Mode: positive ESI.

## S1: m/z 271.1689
81.0701:41[C6H9+] 95.0857:31[C7H11+] 130.0500:48 133.0650:56[C9H9O+] 157.0652:62[C11H9O+] 159.0806:41[C11H11O+] 161.1320:28[C12H17+] 225.0918:49 253.1588:100[C18H21O+] 254.0821:34
Tentative composition C18H23O2+. Elutes at 19 s.

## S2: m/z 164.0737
61.0112:20[C2H5S+] 73.0110:3 87.0443:21[C4H7O2+] 101.0057:7[C4H5OS+] 119.0163:62[C4H7O2S+] 122.0272:3 146.0602:3 147.0476:100[C6H11O2S+] 148.0510:3 164.0710:23
The ion is C6H14NO2S+. Likely class: Carboxylic acids and derivatives. Elutes at 38 s.

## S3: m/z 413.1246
97.0286:25[C5H5O2+] 122.0271:3 130.0501:11[C5H8NO3+] 136.0620:100[C5H6N5+] 162.0223:7[C5H8NO3S+] 162.0414:3 200.0379:5[C8H10NO3S+] 218.0487:4[C8H12NO4S+] 242.0488:3 281.0993:2
C15H21N6O6S+; most likely C15H20N6O6S as [M+H]+. No structure assigned. Likely class: 5'-deoxyribonucleosides. Elutes at 40 s.
Candidates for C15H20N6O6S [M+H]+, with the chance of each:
CC(=O)NC(CSCC1OC(n2cnc3c(N)ncnc32)C(O)C1O)C(=O)O (in silico), p=0.22
other, p=0.78

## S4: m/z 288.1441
60.0814:17[C3H10N+] 85.0286:100[C4H5O2+] 85.0650:4 109.0286:27[C6H5O2+] 127.0392:39[C6H7O3+] 130.0502:4[C5H8NO3+] 144.1021:6[C7H14NO2+] 145.0498:3 229.0710:26[C10H13O6+] 288.1444:68[C13H22NO6+ (precursor)]
The ion is C13H22NO6+. Likely class: Fatty Acyls. Elutes at 47 s.

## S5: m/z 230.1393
60.0814:9[C3H10N+] 84.0811:23[C5H10N+] 85.0287:100[C4H5O2+] 126.0916:17[C7H12NO+] 130.0501:14[C5H8NO3+] 171.0656:22[C8H11O4+] 183.1132:10 184.1334:19[C10H18NO2+] 185.1287:18 230.1391:53[C11H20NO4+ (precursor)]
acylcarnitine; CAR 4:1; C11H19NO4; [M+H]+. Elutes at 51 s.

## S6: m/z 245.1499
84.0811:27[C5H10N+] 85.0287:30[C4H5O2+] 86.0603:10[C4H8NO+] 86.0967:55[C5H12N+] 132.0658:100[C5H10NO3+] 140.1072:41[C8H14NO+] 164.0709:26[C9H10NO2+] 165.0744:9 185.0811:7[C9H13O4+] 245.1500:12[C11H21N2O4+ (precursor)]
C11H21N2O4+; most likely C11H20N2O4 as [M+H]+. No structure assigned. Likely class: Carboxylic acids and derivatives. Elutes at 52 s.
Candidates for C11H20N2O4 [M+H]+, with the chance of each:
CC(C)CC(N)C(=O)N1CC(O)CC1C(=O)O, p=0.15
isoleucyl-hydroxyproline, CCC(C)C(N)C(=O)N1CC(O)CC1C(=O)O, p=0.11
other, p=0.74

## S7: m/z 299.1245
79.0546:33[C6H7+] 84.0446:58[C4H6NO+] 107.0493:61[C7H7O+] 125.0599:46[C7H9O2+] 129.0660:93[C5H9N2O2+] 130.0501:100[C5H8NO3+] 135.0443:69[C8H7O2+] 147.0767:49[C5H11N2O3+] 153.0550:29[C8H9O3+] 170.0815:33[C8H12NO3+]
C13H19N2O6+; most likely C13H18N2O6 as [M+H]+. No structure assigned. Elutes at 57 s.

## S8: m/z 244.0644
83.0494:4[C5H7O+] 85.0286:31[C4H5O2+] 91.0544:41[C7H7+] 108.0115:4[C2H6NO2S+] 126.0221:100[C2H8NO3S+] 164.0709:2 185.0811:9[C9H13O4+]
C10H14NO4S+; most likely C10H13NO4S as [M+H]+. No structure assigned. Elutes at 59 s.
Candidates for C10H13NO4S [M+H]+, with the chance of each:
phenylacetyltaurine, O=C(Cc1ccccc1)NCCS(=O)(=O)O, p=0.45
other, p=0.55

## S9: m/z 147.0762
84.0447:100[C4H6NO+] 85.0479:2 86.0967:2 101.0712:6[C4H9N2O+] 102.0552:3 118.0654:6 130.0502:80[C5H8NO3+] 131.0537:2 147.0770:5[C5H11N2O3+ (precursor)]
The ion is C5H11N2O3+. Likely class: Carboxylic acids and derivatives. May be an in-source fragment. Elutes at 89 s.

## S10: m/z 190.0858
71.0496:1 72.0812:11 81.0338:45[C5H5O+] 122.0602:8[C7H8NO+] 144.1022:12 146.0602:1 147.0684:1 162.0553:11[C9H8NO2+] 162.0915:4[C10H12NO+] 190.0865:100[C11H12NO2+ (precursor)]
The ion is C11H12NO2+. Elutes at 95 s.

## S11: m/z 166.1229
71.0859:15[C5H11+] 96.0445:100[C5H6NO+] 97.0478:3 110.0602:3 166.1229:99[C10H16NO+ (precursor)]
The ion is C10H16NO+. Elutes at 103 s.

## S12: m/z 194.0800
76.0396:60[C2H6NO2+] 91.0543:100[C7H7+ benzyl/tropylium] 92.0576:4 106.0653:4 138.0664:8 148.0758:4 149.0709:3 161.0418:3 170.0471:3 194.0810:3[C10H12NO3+ (precursor)]
Best structure, with high confidence: Phenylacetylglycine, O=C(O)CNC(=O)Cc1ccccc1 (C10H11NO3, [M+H]+). Likely class: Carboxylic acids and derivatives. Elutes at 106 s.
Candidates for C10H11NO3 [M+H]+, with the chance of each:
Phenylacetylglycine, O=C(O)CNC(=O)Cc1ccccc1, p=0.91
other, p=0.09

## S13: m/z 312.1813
60.0814:14[C3H10N+] 85.0287:35[C4H5O2+] 95.0857:18[C7H11+] 109.0650:24[C7H9O+] 123.0807:13[C8H11O+] 136.0760:11[C8H10NO+] 144.1022:6[C7H14NO2+] 151.0757:100[C9H11O2+] 169.0862:22[C9H13O3+] 312.1805:76[C16H26NO5+ (precursor)]
The ion is C16H26NO5+. Likely class: Fatty Acyls. Elutes at 112 s.

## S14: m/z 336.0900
107.0493:78[C7H7O+] 130.0502:8[C5H8NO3+] 145.0650:34[C10H9O+] 147.0766:7 148.0758:39[C9H10NO+] 180.1021:13[C10H14NO2+] 239.1070:37[C16H15O2+] 256.1334:100[C16H18NO2+] 257.1366:8 336.0900:53[C16H18NO5S+ (precursor)]
C16H18NO5S+; most likely C16H17NO5S as [M+H]+. No structure assigned. Elutes at 114 s.

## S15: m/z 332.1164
85.0286:31[C4H5O2+] 105.0701:46[C8H9+] 119.0857:54[C9H11+] 147.0806:95[C10H11O+] 149.0963:31[C10H13O+] 151.0756:35[C9H11O2+] 165.0913:100[C10H13O2+] 175.0754:26[C11H11O2+] 193.0860:58[C11H13O3+] 332.1164:54[C14H22NO6S+ (precursor)]
C14H22NO6S+; most likely C14H21NO6S as [M+H]+. No structure assigned. Likely class: Carboxylic acids and derivatives. Elutes at 116 s.

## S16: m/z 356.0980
73.0288:4 85.0286:10[C4H5O2+] 113.0234:5[C5H5O3+] 131.0340:5[C5H7O4+] 134.0600:4 141.0183:13[C6H5O4+] 152.0706:4 162.0552:20[C9H8NO2+] 180.0657:100[C9H10NO3+] 181.0693:4
The ion is C15H18NO9+. Likely class: Organooxygen compounds. Elutes at 116 s.

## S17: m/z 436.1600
76.0397:14[C2H6NO2+] 85.0287:28[C4H5O2+] 225.1127:15[C12H17O4+] 258.1125:30[C15H16NO3+] 259.1446:12 260.1277:91[C15H18NO3+] 286.1073:94[C16H16NO4+] 304.1176:100[C16H18NO5+] 308.0439:14 436.1603:22[C21H26NO9+ (precursor)]
The ion is C21H26NO9+. Elutes at 116 s.

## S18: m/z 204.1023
81.0337:100[C5H5O+] 86.0966:14 106.0499:8 107.0856:16[C8H11+] 109.0649:10[C7H9O+] 121.1013:7[C9H13+] 149.0963:12[C10H13O+] 158.1178:10 167.1069:6 204.1021:52[C12H14NO2+ (precursor)]
Tentative composition C12H14NO2+. Elutes at 117 s.

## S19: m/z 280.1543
60.0813:13[C3H10N+] 85.0286:100[C4H5O2+] 91.0543:8[C7H7+] 98.0602:7[C5H8NO+] 120.0115:8 130.0501:4 148.1122:5[C10H14N+] 175.1233:5 221.0811:9[C12H13O4+] 280.1539:41[C15H22NO4+ (precursor)]
The ion is C15H22NO4+. Elutes at 122 s.

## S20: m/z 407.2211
60.0813:13[C3H10N+] 85.0286:100[C4H5O2+] 125.0962:22[C8H13O+] 130.0864:8[C6H12NO2+] 143.1068:8[C8H15O2+] 144.1020:12[C7H14NO2+] 195.1382:4 227.1281:38[C12H19O4+] 390.1588:5 407.2217:76[C18H35N2O6S+ (precursor)]
C18H35N2O6S+; most likely C18H34N2O6S as [M+H]+. No structure assigned. Elutes at 124 s.
Candidates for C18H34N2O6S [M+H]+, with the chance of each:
CCCCCC(CC(=O)OC(CC(=O)[O-])C[N+](C)(C)C)SCC(N)C(=O)O (in silico), p=0.19
other, p=0.81

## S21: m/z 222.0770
87.0443:6[C4H7O2+] 91.0544:23[C7H7+] 101.0599:7[C5H9O2+] 103.0544:28[C8H7+] 105.0337:9[C7H5O+] 105.0700:4[C8H9+] 119.0857:36[C9H11+] 147.0443:100[C9H7O2+] 147.0806:25[C10H11O+] 148.0477:5
The ion is C11H12NO4+. Likely class: Carboxylic acids and derivatives. Elutes at 134 s.

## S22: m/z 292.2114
56.0501:7[C3H6N+] 60.0449:63[C2H6NO+] 176.1073:8[C11H14NO+] 220.1701:8[C14H22NO+] 221.1540:9[C14H21O2+] 238.1806:13[C14H24NO2+] 239.1643:7[C14H23O3+] 256.1910:24[C14H26NO3+] 274.2014:28[C14H28NO4+] 292.2119:100[C14H30NO5+ (precursor)]
C14H30NO5+; most likely C14H29NO5 as [M+H]+. No structure assigned. Elutes at 135 s.

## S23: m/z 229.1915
57.0705:5 81.0702:4 85.0650:5[C5H9O+] 86.0967:31[C5H12N+] 128.1072:38[C7H14NO+] 133.1014:7 145.1338:100[C7H17N2O+] 170.1543:5[C10H20NO+] 187.1807:4[C10H23N2O+] 229.1913:22[C12H25N2O2+ (precursor)]
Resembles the [M+H]+ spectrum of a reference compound (CCC(=O)NCCCCCNC(C)=O, m/z 201.1598); the precursor differs by +C2H4. 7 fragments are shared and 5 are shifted. Formula C12H24N2O2, [M+H]+. Treat the relationship as a lead only. Elutes at 135 s.

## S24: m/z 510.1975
107.0493:15[C7H7O+] 133.0650:30[C9H9O+] 145.0650:5[C10H9O+] 161.0599:3 187.0756:17[C12H11O2+] 205.0863:15[C12H13O3+] 263.1068:14[C18H15O2+] 281.1172:100[C18H17O3+] 282.1206:7 299.1275:6[C18H19O4+]
C24H32NO11+; most likely C24H28O11 as [M+NH4]+. No structure assigned. Likely class: Lignan glycosides. Elutes at 138 s.

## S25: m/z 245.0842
85.0286:57[C4H5O2+] 105.0700:63[C8H9+] 125.0421:39[C7H9S+] 133.0649:61[C9H9O+] 143.0527:48[C7H11OS+] 151.0755:77[C9H11O2+] 179.0704:59[C10H11O3+] 181.0683:100[C10H13OS+] 185.0633:56[C9H13O2S+] 209.0634:58[C11H13O2S+]
The ion is C11H17O4S+. Elutes at 141 s.

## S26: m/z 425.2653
114.0915:100[C6H12NO+] 115.0868:43[C5H11N2O+] 131.1180:78[C6H15N2O+] 157.0974:50[C7H13N2O2+] 213.1277:22[C15H17O+] 241.1225:26 259.1330:27 330.2063:21[C20H28NO3+] 389.2440:42[C22H33N2O4+] 407.2546:85[C22H35N2O5+]
C22H37N2O6+; most likely C22H36N2O6 as [M+H]+. No structure assigned. Elutes at 148 s.

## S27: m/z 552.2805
130.0501:3 140.0708:8[C7H10NO2+] 348.2540:4[C21H34NO3+] 358.2382:12[C22H32NO3+] 376.2488:74[C22H34NO4+] 377.2521:8 552.2809:100[C28H42NO10+ (precursor)]
The ion is C28H42NO10+. Elutes at 150 s.

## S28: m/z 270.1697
60.0813:12[C3H10N+] 67.0546:5[C5H7+] 81.0701:6[C6H9+] 85.0286:100[C4H5O2+] 109.0649:7[C7H9O+] 129.0657:4 130.0501:14[C5H8NO3+] 147.0765:5 211.0968:13[C11H15O4+] 270.1701:41[C14H24NO4+ (precursor)]
Fragments are those of a acylcarnitine. Mass fits CAR 7:2, C14H23NO4, as [M+H]+. Elutes at 152 s.

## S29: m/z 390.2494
60.0813:23[C3H10N+] 85.0286:68[C4H5O2+] 147.1170:34[C11H15+] 157.1014:9[C12H13+] 165.1277:13[C11H17O+] 175.1120:15[C12H15O+] 193.1225:19[C12H17O2+] 229.1438:11[C12H21O4+] 267.1592:11 390.2491:100[C19H36NO7+ (precursor)]
C19H36NO7+; most likely C19H35NO7 as [M+H]+. No structure assigned. Elutes at 156 s.

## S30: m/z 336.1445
60.0813:6[C3H10N+] 85.0286:100[C4H5O2+] 86.0965:2 120.0809:3 125.0234:34[C6H5O3+] 144.1020:4 175.0391:6[C10H7O3+] 193.0497:23[C10H9O4+] 277.0705:16[C14H13O6+] 336.1442:27[C17H22NO6+ (precursor)]
The ion is C17H22NO6+. Elutes at 156 s.

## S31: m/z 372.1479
122.0272:100[C3H8NO2S+] 131.0857:24[C10H11+] 145.1014:37[C11H13+] 151.0756:28[C9H11O2+] 169.1014:51[C13H13+] 173.0963:22[C12H13O+] 187.1119:62[C13H15O+] 205.1227:25[C13H17O2+] 215.1071:53[C14H15O2+] 233.1176:17[C14H17O3+]
C17H26NO6S+; most likely C17H25NO6S as [M+H]+. No structure assigned. Elutes at 164 s.

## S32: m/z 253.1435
69.0703:62[C5H9+] 135.0805:19[C9H11O+] 137.0598:31[C8H9O2+] 175.1119:21 181.0862:18 189.1275:31[C13H17O+] 207.1382:16[C13H19O2+] 217.1227:31[C14H17O2+] 235.1331:100[C14H19O3+] 253.1427:19[C14H21O4+ (precursor)]
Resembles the [M+H]+ spectrum of 9a-hydroxy-3,4a,5-trimethyl-5,6,7,8,8a,9-hexahydro-4H-benzo[f][1]benzofuran-2-one (CC1=C2CC3(C)C(C)CCCC3CC2(O)OC1=O, m/z 251.1642); the precursor differs by +O -CH2. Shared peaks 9, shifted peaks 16. That gives C14H20O4 ([M+H]+). The link is tentative. Elutes at 169 s.

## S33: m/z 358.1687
85.0286:54[C4H5O2+] 93.0700:33[C7H9+] 122.0272:100[C3H8NO2S+] 133.1013:70[C10H13+] 151.1120:23[C10H15O+] 173.1327:55[C13H17+] 179.1068:31[C11H15O2+] 181.1338:35 219.1384:34[C14H19O2+] 358.1688:94[C17H28NO5S+ (precursor)]
Tentative composition C17H28NO5S+. Elutes at 169 s.

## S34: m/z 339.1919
84.0446:30[C4H6NO+] 101.0711:27[C4H9N2O+] 129.0659:100[C5H9N2O2+] 130.0500:37[C5H8NO3+] 133.1013:43[C10H13+] 135.0805:29[C9H11O+] 147.0765:37[C5H11N2O3+] 164.0708:77[C9H10NO2+] 175.1119:40[C12H15O+] 182.0813:54[C9H12NO3+]
The ion is C17H27N2O5+. Likely class: Carboxylic acids and derivatives. Elutes at 169 s.

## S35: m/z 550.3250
62.0606:69[C2H8NO+] 81.0701:6[C6H9+] 85.0286:6[C4H5O2+] 141.0184:7[C6H5O4+] 180.1022:7[C10H14NO2+] 320.2585:31[C20H34NO2+] 338.2690:100[C20H36NO3+] 339.2739:8 356.2799:16[C20H38NO4+] 374.2911:24[C20H40NO5+]
The ion is C26H48NO11+. Elutes at 174 s.

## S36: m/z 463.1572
85.0286:4 163.0001:2 181.0110:3 199.0215:9[C6H8NaO6+] 233.1538:4 251.1642:6[C15H23O3+] 287.1251:100[C15H20NaO4+] 288.1284:7 463.1580:93[C21H28NaO10+ (precursor)]
C21H28NaO10+; most likely C21H28O10 as [M+Na]+. No structure assigned. Elutes at 176 s.
Candidates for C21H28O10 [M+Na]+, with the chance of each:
gamma-CEHC glucuronide, Cc1c(OC2OC(C(=O)O)C(O)C(O)C2O)cc2c(c1C)OC(C)(CCC(=O)O)CC2, p=0.44
other, p=0.56

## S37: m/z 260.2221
69.0703:13[C5H9+] 76.0396:22[C2H6NO2+] 81.0702:12[C6H9+] 83.0857:12[C6H11+] 95.0857:14[C7H11+] 109.1013:12[C8H13+] 149.1328:10[C11H17+] 224.2012:87[C14H26NO+] 242.2117:100[C14H28NO2+] 260.2220:54[C14H30NO3+ (precursor)]
C14H30NO3+; most likely C14H29NO3 as [M+H]+. No structure assigned. Likely class: Fatty Acyls. Elutes at 181 s.

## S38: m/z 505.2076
85.0286:3 95.0129:2 141.0184:14[C6H5O4+] 147.0442:20[C9H7O2+] 213.0912:11[C14H13O2+] 293.1534:17[C20H21O2+] 311.1638:14[C20H23O3+] 329.1756:100[C20H25O4+] 330.1785:8
C26H33O10+; most likely C26H32O10 as [M+H]+. No structure assigned. Elutes at 185 s.

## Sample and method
Organism: Homo sapiens
Acquired on: Q Exactive
Sample metadata: material: urine; method: C18 positive ESI, Q Exactive; clinical group: healthy; extract: methanol
Project: Amerindians UrbanizationGradient
Tags: feces, urine, skin, urban
MassIVE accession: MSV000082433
